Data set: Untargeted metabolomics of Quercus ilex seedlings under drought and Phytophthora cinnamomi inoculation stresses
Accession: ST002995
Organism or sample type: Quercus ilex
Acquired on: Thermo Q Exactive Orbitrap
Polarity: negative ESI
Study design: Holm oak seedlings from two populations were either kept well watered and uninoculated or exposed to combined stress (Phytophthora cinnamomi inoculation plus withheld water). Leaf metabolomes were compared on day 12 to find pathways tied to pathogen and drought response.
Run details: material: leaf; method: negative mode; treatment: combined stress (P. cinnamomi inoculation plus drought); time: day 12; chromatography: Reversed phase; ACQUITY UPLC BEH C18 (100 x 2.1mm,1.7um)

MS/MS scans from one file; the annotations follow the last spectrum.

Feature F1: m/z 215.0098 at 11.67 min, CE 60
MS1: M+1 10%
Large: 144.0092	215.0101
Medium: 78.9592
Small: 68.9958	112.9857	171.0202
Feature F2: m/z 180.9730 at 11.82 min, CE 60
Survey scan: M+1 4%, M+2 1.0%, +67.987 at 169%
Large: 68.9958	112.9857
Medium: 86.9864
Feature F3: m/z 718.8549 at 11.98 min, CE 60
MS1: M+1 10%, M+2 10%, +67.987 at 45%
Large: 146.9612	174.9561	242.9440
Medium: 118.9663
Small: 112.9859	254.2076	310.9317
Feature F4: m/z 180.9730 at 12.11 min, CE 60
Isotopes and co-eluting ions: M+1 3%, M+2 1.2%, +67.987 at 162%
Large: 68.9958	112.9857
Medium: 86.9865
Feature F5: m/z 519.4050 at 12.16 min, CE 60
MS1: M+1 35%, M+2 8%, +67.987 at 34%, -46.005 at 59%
Large: 473.4007 [C31H53O3- (CH2O2 lost)]
Small: 110.9754	183.0632	267.2702 [C18H35O-]
Feature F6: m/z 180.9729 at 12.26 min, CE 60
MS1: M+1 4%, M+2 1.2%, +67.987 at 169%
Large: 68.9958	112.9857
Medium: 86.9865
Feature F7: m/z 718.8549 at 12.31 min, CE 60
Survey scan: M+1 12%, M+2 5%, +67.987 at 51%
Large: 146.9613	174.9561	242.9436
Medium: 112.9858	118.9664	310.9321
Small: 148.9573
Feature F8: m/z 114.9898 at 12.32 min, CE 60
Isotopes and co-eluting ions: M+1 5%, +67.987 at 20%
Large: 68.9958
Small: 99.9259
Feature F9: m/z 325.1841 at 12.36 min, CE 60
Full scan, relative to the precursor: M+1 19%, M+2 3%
Large: 183.0123 [C8H7O3S-]	197.0281 [C9H9O3S-]	325.1849 [C18H29O3S- precursor]
Medium: 79.9575	133.0661 [C9H9O-]	198.0361 [C9H10O3S-•]
Small: 78.9590	119.0502 [C8H7O-]
Feature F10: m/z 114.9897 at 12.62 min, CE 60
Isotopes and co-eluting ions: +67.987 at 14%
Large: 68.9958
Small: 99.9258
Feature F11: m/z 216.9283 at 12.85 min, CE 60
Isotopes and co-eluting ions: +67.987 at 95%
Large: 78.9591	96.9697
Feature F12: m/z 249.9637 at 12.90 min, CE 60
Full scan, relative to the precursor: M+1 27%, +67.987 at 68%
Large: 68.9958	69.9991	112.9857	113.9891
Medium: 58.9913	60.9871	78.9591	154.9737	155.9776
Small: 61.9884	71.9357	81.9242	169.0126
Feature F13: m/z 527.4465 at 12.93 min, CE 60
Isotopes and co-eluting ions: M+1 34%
Large: 527.4475 [C35H59O3- precursor]
Medium: 229.1602 [C16H21O-]	257.1550 [C17H21O2-]
Small: 78.9591	100.0858	112.9857	186.9390	215.1439 [C15H19O-]	231.1750 [C16H23O-]	241.1238 [C16H17O2-]	242.1302	254.9267	276.9094	279.7125	344.8961
Feature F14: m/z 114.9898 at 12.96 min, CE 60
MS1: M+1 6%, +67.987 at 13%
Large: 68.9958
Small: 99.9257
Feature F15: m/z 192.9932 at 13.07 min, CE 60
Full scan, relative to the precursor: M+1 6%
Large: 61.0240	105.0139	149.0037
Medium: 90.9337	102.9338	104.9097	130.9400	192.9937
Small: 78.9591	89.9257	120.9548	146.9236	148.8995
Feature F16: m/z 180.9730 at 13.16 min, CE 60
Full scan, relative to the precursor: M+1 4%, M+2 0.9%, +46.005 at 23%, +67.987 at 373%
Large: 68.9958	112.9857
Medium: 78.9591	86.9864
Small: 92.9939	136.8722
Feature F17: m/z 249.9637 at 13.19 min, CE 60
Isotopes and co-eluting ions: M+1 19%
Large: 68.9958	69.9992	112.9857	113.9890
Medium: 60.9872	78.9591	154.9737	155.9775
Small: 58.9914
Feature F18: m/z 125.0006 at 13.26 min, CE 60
Large: 62.9642	78.9591 [O3P- metaphosphate]	125.0010 [C2H6O4P- precursor]
Small: 96.9602	109.9775	111.9568

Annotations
F1 (215.0098): No confident match or formula.
F2 (180.9730): Unknown.
F3 (718.8549): No annotation.
F4 (180.9730): Unassigned.
F5 (519.4050): Composition C32H55O5-; not identified further.
F6 (180.9729): Unassigned.
F7 (718.8549): Unknown.
F8 (114.9898): Unassigned.
F9 (325.1841): Likely formula C18H30O3S ([M-H]-, ion C18H29O3S-). Class: Benzene and substituted derivatives.
Chance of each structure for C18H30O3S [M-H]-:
  4-dodecan-3-ylbenzenesulfonic acid, CCCCCCCCCC(CC)c1ccc(S(=O)(=O)O)cc1 0.13
  other 0.87
F10 (114.9897): Unassigned.
F11 (216.9283): No annotation.
F12 (249.9637): Unknown.
F13 (527.4465): Likely formula C35H60O3 ([M-H]-, ion C35H59O3-).
Chance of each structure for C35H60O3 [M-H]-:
  CCCCCCCCCCCCCCCCCCOC(=O)C=Cc1cc(C(C)(C)C)c(O)c(C(C)(C)C)c1 0.19
  CCCCCCCCCCCCCCCCCCOC(=O)C=Cc1cc(C(C)(C)C)cc(C(C)(C)C)c1O 0.10
  other 0.71
F14 (114.9898): No annotation.
F15 (192.9932): Unassigned.
F16 (180.9730): Unassigned.
F17 (249.9637): No confident match or formula.
F18 (125.0006): [M-H]-, C2H7O4P, COP(=O)(O)OC, Dimethyl phosphate [level 2]
